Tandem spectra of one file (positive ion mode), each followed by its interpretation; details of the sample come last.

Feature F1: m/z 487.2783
146.9816:37[C2H5NaO4P+] 176.9921:1 341.3044:29[C21H41O3+] 443.2525:5 487.2790:100[precursor]
Annotation: Ion C23H45NaO7P+, likely [M+Na]+ of C23H45O7P; structure open. Class: Glycerophospholipids. Estimated probability 0.90. Eluted at 545 s.
Candidates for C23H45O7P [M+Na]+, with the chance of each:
CCCCCCCCCCCCCCCCCC(=O)OCC(O)COP1(=O)OCCO1 (in silico): 19%
not listed: 81%

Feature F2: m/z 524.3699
104.1067:48[C5H14NO+] 184.0731:100[C5H15NO4P+] 258.1098:3 341.3045:4 506.3598:12[C26H53NO6P+ (loss of H2O)] 524.3705:26[precursor]
Annotation: lysophosphatidylcholine; LPC 18:0; C26H54NO7P; [M+H]+. Eluted at 556 s.

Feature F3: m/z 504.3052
120.9659:3 341.3048:10[C21H41O3+] 443.2529:14[C21H41NaO6P+ (loss of C2H7NO)] 461.2635:100[C21H43NaO7P+ (loss of C2H5N)] 504.3054:6[precursor]
Annotation: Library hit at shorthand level: LPE 18:0 | C23H48NO7P | [M+Na]+. Class: lysophosphatidylethanolamine. Eluted at 559 s.

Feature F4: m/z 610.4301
111.1166:4[C8H15+] 141.0180:8[C6H5O4+] 151.0751:100[C9H11O2+] 167.0699:11[C9H11O3+] 168.0735:4 175.0750:7[C11H11O2+] 309.2775:3 310.2817:4 355.0695:8 417.3722:12[C28H49O2+] 434.3702:9 482.3746:9
Annotation: Ion C34H60NO8+, likely [M+NH4]+ of C34H56O8; structure open. Class: Prenol lipids. Estimated probability 0.91. Eluted at 574 s.
Candidates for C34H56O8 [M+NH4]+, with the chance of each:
Cc1c(OC2OC(C(=O)O)C(O)C(O)C2O)cc2c(c1C)OC(C)(CCCC(C)CCCC(C)CCCC(C)C)CC2 (in silico): 14%
not listed: 86%

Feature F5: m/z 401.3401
95.0852:3[C7H11+] 97.0644:13[C6H9O+] 109.1007:3[C8H13+] 149.0955:3[C10H13O+] 164.9203:3 175.1111:3[C12H15O+] 177.1271:21[C12H17O+] 193.1944:2[C14H25+] 203.1426:2[C14H19O+] 207.2109:4[C15H27+] 229.1574:4[C16H21O+] 257.1894:6[C18H25O+] 271.2052:5[C19H27O+] 287.2722:4[C21H35+] 311.2934:8 365.3199:14[C27H41+ (loss of 2 H2O)] 383.3303:66[C27H43O+ (loss of H2O)] 401.3410:100[precursor]
Annotation: Level 3: C27H44O2 | [M+H]+ | 7-alpha-hydroxy-4-cholesten-3-one or isomer | CC(C)CCCC(C)C1CCC2C3C(O)CC4=CC(=O)CCC4(C)C3CCC12C The isomer 7alpha-Hydroxy-4-cholesten-3-one (CC(C)CCCC(C)C1CCC2C3C(O)C=C4CC(=O)CCC4(C)C3CCC12C) fits about as well. Compound class: Lipids and lipid-like molecules > Steroids and steroid derivatives. Eluted at 690 s.

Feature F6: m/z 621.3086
159.0804:7[C11H11O+] 193.0414:6 213.1640:9[C16H21+] 215.1431:24[C15H19O+] 223.0520:36[C11H12O3P+] 241.1952:4 243.1744:8[C17H23O+] 271.2058:41[C19H27O+] 279.1144:47[C15H20O3P+] 297.1251:5 335.1773:27 377.0916:4[C15H23O7P2+] 397.0606:6[C17H19O7P2+] 433.1542:26[C19H31O7P2+] 453.1230:46[C21H27O7P2+] 509.1855:100[C25H35O7P2+] 565.2483:12[C29H43O7P2+ (loss of C4H8)] 621.3102:93[precursor]
Annotation: Ion C33H51O7P2+, likely [M+H]+ of C33H50O7P2; structure open. Class: Benzene and substituted derivatives. Estimated probability 0.96. Eluted at 719 s.
Candidates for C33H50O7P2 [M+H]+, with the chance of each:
CC(C)(C)c1ccc(OP2OCC3(CO2)COP(=O)(Oc2ccc(C(C)(C)C)cc2C(C)(C)C)OC3)c(C(C)(C)C)c1: 30%
CC(C)(C)c1ccc(OP2(=O)OCC3(CO2)COP(=O)(c2ccc(C(C)(C)C)cc2C(C)(C)C)OC3)c(C(C)(C)C)c1 (in silico): 4%
not listed: 66%

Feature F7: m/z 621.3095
159.0804:8[C11H11O+] 184.0733:6 193.0414:7 213.1638:9[C16H21+] 215.1430:24[C15H19O+] 223.0519:36[C11H12O3P+] 241.0624:4[C11H14O4P+] 243.1743:8[C17H23O+] 271.2056:44[C19H27O+] 279.1142:47[C15H20O3P+] 297.1246:4[C15H22O4P+] 335.1771:28 397.0594:7[C17H19O7P2+] 433.1541:24[C19H31O7P2+] 453.1226:44[C21H27O7P2+] 509.1853:100[C25H35O7P2+] 565.2479:10[C29H43O7P2+ (loss of C4H8)] 621.3098:87[precursor]
Annotation: Ion C33H51O7P2+, likely [M+H]+ of C33H50O7P2; structure open. Class: Benzene and substituted derivatives. Estimated probability 0.96. Eluted at 739 s.
Candidates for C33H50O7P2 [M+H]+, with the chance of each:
CC(C)(C)c1ccc(OP2OCC3(CO2)COP(=O)(Oc2ccc(C(C)(C)C)cc2C(C)(C)C)OC3)c(C(C)(C)C)c1: 30%
CC(C)(C)c1ccc(OP2(=O)OCC3(CO2)COP(=O)(c2ccc(C(C)(C)C)cc2C(C)(C)C)OC3)c(C(C)(C)C)c1 (in silico): 4%
not listed: 66%

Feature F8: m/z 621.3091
147.1166:2[C11H15+] 159.0802:3[C11H11O+] 193.0409:3 213.1635:4[C16H21+] 215.1428:11[C15H19O+] 223.0515:14[C11H12O3P+] 243.1741:4[C17H23O+] 271.2053:20[C19H27O+] 279.1138:19[C15H20O3P+] 321.0280:2[C11H15O7P2+] 335.1766:12[C19H28O3P+] 377.0905:6[C15H23O7P2+] 433.1534:11[C19H31O7P2+] 441.2917:2 453.1216:15[C21H27O7P2+] 509.1844:35[C25H35O7P2+] 565.2465:4[C29H43O7P2+ (loss of C4H8)] 621.3087:100[precursor]
Annotation: Ion C33H51O7P2+, likely [M+H]+ of C33H50O7P2; structure open. Class: Benzene and substituted derivatives. Estimated probability 0.96. Eluted at 752 s.
Candidates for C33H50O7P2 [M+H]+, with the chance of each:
CC(C)(C)c1ccc(OP2OCC3(CO2)COP(=O)(Oc2ccc(C(C)(C)C)cc2C(C)(C)C)OC3)c(C(C)(C)C)c1: 30%
CC(C)(C)c1ccc(OP2(=O)OCC3(CO2)COP(=O)(c2ccc(C(C)(C)C)cc2C(C)(C)C)OC3)c(C(C)(C)C)c1 (in silico): 4%
not listed: 66%

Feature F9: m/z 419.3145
95.0852:3 149.0230:100[C8H5O3+] 167.0333:4
Annotation: Composition C26H43O4+; not identified further. Class: Benzene and substituted derivatives. Estimated probability 0.94. Eluted at 763 s.
Candidates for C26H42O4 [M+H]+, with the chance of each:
Diisononyl phthalate, CC(C)CCCCCCOC(=O)c1ccccc1C(=O)OCCCCCCC(C)C: 14%
CCCCC(C)COC(=O)c1ccccc1C(=O)OCCC(C)CC(C)CCCC: 10%
Dinonyl phthalate, CCCCCCCCCOC(=O)c1ccccc1C(=O)OCCCCCCCCC: 8%
Octyl decyl phthalate, CCCCCCCCCCOC(=O)c1ccccc1C(=O)OCCCCCCCC: 7%
1-O-heptyl 2-O-(9-methyldecyl) benzene-1,2-dicarboxylate, CCCCCCCOC(=O)c1ccccc1C(=O)OCCCCCCCCC(C)C: 5%
not listed: 56%

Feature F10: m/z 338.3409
95.0851:10 97.1008:15[C7H13+] 100.0753:7 109.1009:8[C8H13+] 111.1166:11[C8H15+] 114.0911:9[C6H12NO+] 121.1009:7[C9H13+] 123.1167:5[C9H15+] 128.1068:8[C7H14NO+] 135.1167:10[C10H15+] 142.1226:6[C8H16NO+] 149.1323:10[C11H17+] 156.1381:6[C9H18NO+] 163.1479:7[C12H19+] 170.1537:5[C10H20NO+] 303.3044:31[C22H39+ (loss of H2O + NH3)] 321.3148:30[C22H41O+ (loss of NH3)] 338.3413:100[precursor]
Annotation: FA 22:1 amide, C22H43NO, [M+H]+ (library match). Compound class: fatty acid amide. Eluted at 836 s.

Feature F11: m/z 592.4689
104.1066:100[C5H14NO+] 124.9996:4 184.0730:21[C5H15NO4P+] 592.4689:61[precursor]
Annotation: [M+H]+ of LPC O-24:1, C32H66NO6P. Estimated probability 0.94. Eluted at 874 s.

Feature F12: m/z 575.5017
93.0694:11[C7H9+] 95.0851:66[C7H11+] 97.1008:15[C7H13+] 107.0853:11[C8H11+] 109.1008:45[C8H13+] 121.1009:17[C9H13+] 123.1166:32[C9H15+] 133.1010:11[C10H13+] 135.1167:14[C10H15+] 137.1323:16[C10H17+] 147.1166:9[C11H15+] 149.1323:8[C11H17+] 161.1322:9[C12H17+] 163.1478:7[C12H19+] 175.1479:8[C13H19+] 239.2367:13[C16H31O+] 263.2366:19[C18H31O+] 575.5027:100[precursor]
Annotation: Composition C37H67O4+; not identified further. Class: Glycerolipids. Estimated probability 0.99. Eluted at 908 s.

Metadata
Instrument: LTQ Velos ETD
Study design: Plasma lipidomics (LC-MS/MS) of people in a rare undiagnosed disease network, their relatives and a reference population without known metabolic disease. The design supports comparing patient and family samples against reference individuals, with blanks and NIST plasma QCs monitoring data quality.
Run type: pooled QC
Method: LC-MS/MS lipidomics positive mode
Title: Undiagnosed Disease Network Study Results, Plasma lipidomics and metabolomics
